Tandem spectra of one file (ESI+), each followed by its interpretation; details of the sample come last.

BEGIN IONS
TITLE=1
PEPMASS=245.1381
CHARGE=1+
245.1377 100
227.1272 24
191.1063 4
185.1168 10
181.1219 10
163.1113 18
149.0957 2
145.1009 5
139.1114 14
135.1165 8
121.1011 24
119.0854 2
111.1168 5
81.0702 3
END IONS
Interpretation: Likely formula C12H20O5 ([M+H]+, ion C12H21O5+). Estimated probability 0.93. RT 8.0 min.
Possible structures for C12H20O5 [M+H]+ (probability): Pandangolide 1a, CC1CCCCCC(O)C(=O)C(O)CC(=O)O1, p=9% | 6-[5-(carboxymethyl)oxolan-2-yl]hexanoic acid, O=C(O)CCCCCC1CCC(CC(=O)O)O1, p=5% | O=C(O)CCCCCCCC1OC(=O)CC1O, p=3% | none of these, p=83%
Peak assignments: m/z 245.1377 C12H21O5+ (precursor) | m/z 227.1272 C12H19O4+ (H2O lost) | m/z 191.1063 C12H15O2+ (3 H2O lost) | m/z 185.1168 C10H17O3+ (C2H4O2 lost) | m/z 181.1219 C11H17O2+ (CH2O2 + H2O lost) | m/z 163.1113 C11H15O+ (CH6O4 lost) | m/z 149.0957 C10H13O+ (C2H8O4 lost) | m/z 145.1009 C11H13+ (CH8O5 lost) | m/z 139.1114 C9H15O+ (C3H6O4 lost) | m/z 135.1165 C10H15+ (C2H6O5 lost) | m/z 121.1011 C9H13+ (C3H8O5 lost) | m/z 119.0854 C9H11+ (C3H10O5 lost) | m/z 111.1168 C8H15+ (C4H6O5 lost) | m/z 81.0702 C6H9+ (C6H12O5 lost)

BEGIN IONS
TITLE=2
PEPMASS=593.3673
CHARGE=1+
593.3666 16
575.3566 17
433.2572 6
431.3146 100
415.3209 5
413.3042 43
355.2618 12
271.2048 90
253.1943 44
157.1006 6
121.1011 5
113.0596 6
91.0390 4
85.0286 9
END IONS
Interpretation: Ion formula C33H53O9+; adduct and structure open. Estimated probability 1.00. RT 8.0 min.
Peak assignments: m/z 593.3666 C33H53O9+ (precursor) | m/z 575.3566 C33H51O8+ (H2O lost) | m/z 433.2572 C25H37O6+ (C8H16O3 lost) | m/z 431.3146 C27H43O4+ (C6H10O5 lost) | m/z 415.3209 C27H43O3+ (C6H10O6 lost) | m/z 413.3042 C27H41O3+ (C6H12O6 lost) | m/z 355.2618 C24H35O2+ | m/z 271.2048 C19H27O+ | m/z 253.1943 C19H25+ | m/z 157.1006 C12H13+ | m/z 121.1011 C9H13+ | m/z 113.0596 C6H9O2+ | m/z 91.0390 C3H7O3+ | m/z 85.0286 C4H5O2+

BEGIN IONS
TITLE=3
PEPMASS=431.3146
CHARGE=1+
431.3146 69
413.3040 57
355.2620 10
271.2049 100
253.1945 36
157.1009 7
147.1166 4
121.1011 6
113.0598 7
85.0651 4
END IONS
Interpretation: Ion formula C27H43O4+; adduct and structure open. Estimated probability 1.00. RT 8.0 min.
Peak assignments: m/z 431.3146 C27H43O4+ (precursor) | m/z 413.3040 C27H41O3+ (H2O lost) | m/z 355.2620 C24H35O2+ (C3H8O2 lost) | m/z 271.2049 C19H27O+ (C8H16O3 lost) | m/z 253.1945 C19H25+ (C8H18O4 lost) | m/z 157.1009 C12H13+ | m/z 147.1166 C11H15+ | m/z 121.1011 C9H13+ | m/z 113.0598 C6H9O2+ | m/z 85.0651 C5H9O+

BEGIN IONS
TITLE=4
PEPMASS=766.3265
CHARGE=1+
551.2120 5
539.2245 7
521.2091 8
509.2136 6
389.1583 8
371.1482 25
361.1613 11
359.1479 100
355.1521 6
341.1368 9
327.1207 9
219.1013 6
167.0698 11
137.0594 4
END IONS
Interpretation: Likely formula C37H48O16 ([M+NH4]+, ion C37H52NO16+). Likely class: 2-arylbenzofuran flavonoids. Estimated probability 0.95. RT 8.0 min.
Peak assignments: m/z 551.2120 C27H35O12+ | m/z 389.1583 C21H25O7+ | m/z 371.1482 C21H23O6+ | m/z 359.1479 C20H23O6+ | m/z 219.1013 C13H15O3+ | m/z 167.0698 C9H11O3+ | m/z 137.0594 C8H9O2+

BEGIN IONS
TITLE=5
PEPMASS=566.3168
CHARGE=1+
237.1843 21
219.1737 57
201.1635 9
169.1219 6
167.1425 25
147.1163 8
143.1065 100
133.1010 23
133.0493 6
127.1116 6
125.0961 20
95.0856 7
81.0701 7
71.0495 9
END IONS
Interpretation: Likely formula C26H44O12 ([M+NH4]+, ion C26H48NO12+). Estimated probability 0.98. RT 7.9 min.
Peak assignments: m/z 237.1843 C15H25O2+ | m/z 219.1737 C15H23O+ | m/z 201.1635 C15H21+ | m/z 169.1219 C10H17O2+ | m/z 167.1425 C11H19O+ | m/z 147.1163 C11H15+ | m/z 143.1065 C8H15O2+ | m/z 133.1010 C10H13+ | m/z 133.0493 C5H9O4+ | m/z 127.1116 C8H15O+ | m/z 125.0961 C8H13O+ | m/z 95.0856 C7H11+ | m/z 81.0701 C6H9+ | m/z 71.0495 C4H7O+

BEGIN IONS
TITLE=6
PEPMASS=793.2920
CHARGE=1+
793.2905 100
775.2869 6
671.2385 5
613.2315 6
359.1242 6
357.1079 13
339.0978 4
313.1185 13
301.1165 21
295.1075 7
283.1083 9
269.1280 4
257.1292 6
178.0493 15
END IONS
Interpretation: Not annotated. RT 7.9 min.

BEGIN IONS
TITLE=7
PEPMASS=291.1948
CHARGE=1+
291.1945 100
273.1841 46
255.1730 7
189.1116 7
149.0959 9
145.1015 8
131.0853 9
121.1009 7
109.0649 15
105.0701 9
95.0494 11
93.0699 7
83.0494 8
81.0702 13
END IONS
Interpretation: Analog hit: FA 18:2;O3 | [M+H-2H2O]+ | delta -2.0157 | -H2. Ion formula C18H27O3+. The scaffold is a hypothesis. RT 7.8 min.
Peak assignments: m/z 291.1945 C18H27O3+ (precursor) | m/z 273.1841 C18H25O2+ (H2O lost) | m/z 149.0959 C10H13O+ (C8H14O2 lost) | m/z 145.1015 C11H13+ (C7H14O3 lost) | m/z 131.0853 C10H11+ (C8H16O3 lost) | m/z 121.1009 C9H13+ (C9H14O3 lost) | m/z 109.0649 C7H9O+ (C11H18O2 lost) | m/z 105.0701 C8H9+ (C10H18O3 lost) | m/z 95.0494 C6H7O+ (C12H20O2 lost) | m/z 93.0699 C7H9+ (C11H18O3 lost) | m/z 81.0702 C6H9+

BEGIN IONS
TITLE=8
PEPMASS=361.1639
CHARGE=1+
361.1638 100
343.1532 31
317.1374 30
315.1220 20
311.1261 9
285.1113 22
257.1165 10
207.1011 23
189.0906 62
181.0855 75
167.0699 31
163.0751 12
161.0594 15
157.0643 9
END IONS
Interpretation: Ion formula C20H25O6+; adduct and structure open. Estimated probability 1.00. RT 7.8 min.
Peak assignments: m/z 361.1638 C20H25O6+ (precursor) | m/z 343.1532 C20H23O5+ (H2O lost) | m/z 317.1374 C18H21O5+ (C2H4O lost) | m/z 315.1220 C18H19O5+ (C2H6O lost) | m/z 285.1113 C17H17O4+ (C3H8O2 lost) | m/z 257.1165 C16H17O3+ (C4H8O3 lost) | m/z 207.1011 C12H15O3+ (C8H10O3 lost) | m/z 189.0906 C12H13O2+ (C8H12O4 lost) | m/z 181.0855 C10H13O3+ (C10H12O3 lost) | m/z 167.0699 C9H11O3+ (C11H14O3 lost) | m/z 163.0751 C10H11O2+ (C10H14O4 lost) | m/z 161.0594 C10H9O2+ | m/z 157.0643 C11H9O+

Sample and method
Sample origin: Solanum argenteum
Instrument: Q Exactive Plus
Preparation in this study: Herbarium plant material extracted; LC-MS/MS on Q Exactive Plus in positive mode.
Method: positive mode, Q Exactive Plus
Material: herbarium plant specimen
Data set: RFA Herbarium Solanum samples 2018
Repository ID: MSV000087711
